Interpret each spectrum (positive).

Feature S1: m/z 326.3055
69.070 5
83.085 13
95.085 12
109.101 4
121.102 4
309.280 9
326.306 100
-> Composition C20H40NO2+; not identified further. (p = 1.00). Observed at 15.0 min.
Peak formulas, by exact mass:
- m/z 69.070 C5H9+
- m/z 83.085 C6H11+
- m/z 95.085 C7H11+
- m/z 109.101 C8H13+
- m/z 121.102 C9H13+
- m/z 326.306 precursor

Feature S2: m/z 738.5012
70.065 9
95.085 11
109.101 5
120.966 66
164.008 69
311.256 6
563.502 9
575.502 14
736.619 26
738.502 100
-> Likely formula C39H74NO8P ([M+Na]+, ion C39H74NNaO8P+). Likely class: Glycerophospholipids. (p = 0.95). Observed at 17.2 min.
Peak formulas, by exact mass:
- m/z 70.065 C4H8N+
- m/z 95.085 C7H11+
- m/z 109.101 C8H13+
- m/z 164.008 C2H8NNaO4P+
- m/z 311.256 C17H36NaO3+
- m/z 738.502 precursor

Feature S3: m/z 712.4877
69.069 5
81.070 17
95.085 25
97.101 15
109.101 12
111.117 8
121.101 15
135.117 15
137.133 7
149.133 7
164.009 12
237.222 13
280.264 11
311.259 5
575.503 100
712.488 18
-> [M+Na]+ of PE 32:1, C37H72NO8P. Another ion of the same compound would help confirm this. (p = 0.91). Observed at 17.9 min.
Peak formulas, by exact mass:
- m/z 69.069 C5H9+
- m/z 81.070 C6H9+
- m/z 95.085 C7H11+
- m/z 97.101 C7H13+
- m/z 109.101 C8H13+
- m/z 111.117 C8H15+
- m/z 121.101 C9H13+
- m/z 135.117 C10H15+
- m/z 137.133 C10H17+
- m/z 149.133 C11H17+
- m/z 164.009 C2H8NNaO4P+
- m/z 280.264 C18H34NO+
- m/z 311.259 C19H35O3+
- m/z 712.488 precursor

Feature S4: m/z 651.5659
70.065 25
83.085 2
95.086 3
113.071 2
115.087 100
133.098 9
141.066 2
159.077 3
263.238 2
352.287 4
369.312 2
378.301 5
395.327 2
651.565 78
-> Composition C39H75N2O5+; not identified further. Likely class: Carboxylic acids and derivatives. (p = 0.96). Observed at 18.0 min.
Peak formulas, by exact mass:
- m/z 70.065 C4H8N+
- m/z 115.087 C5H11N2O+
- m/z 133.098 C5H13N2O2+
- m/z 378.301 C23H40NO3+
- m/z 651.565 precursor

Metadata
Species: Vibrio
MS platform: impact II
Study design: Bacteria isolated from Scleractinia corals were cultured on agar or in broth and extracted, either wet or lyophilized. Extracts were tested for activity against pathogenic Vibrio, relevant to Stony Coral Tissue Loss Disease. Media, solvent and LC-MS blanks are included.
Medium: agar
Extract: Wet
Strain: MCA32
Data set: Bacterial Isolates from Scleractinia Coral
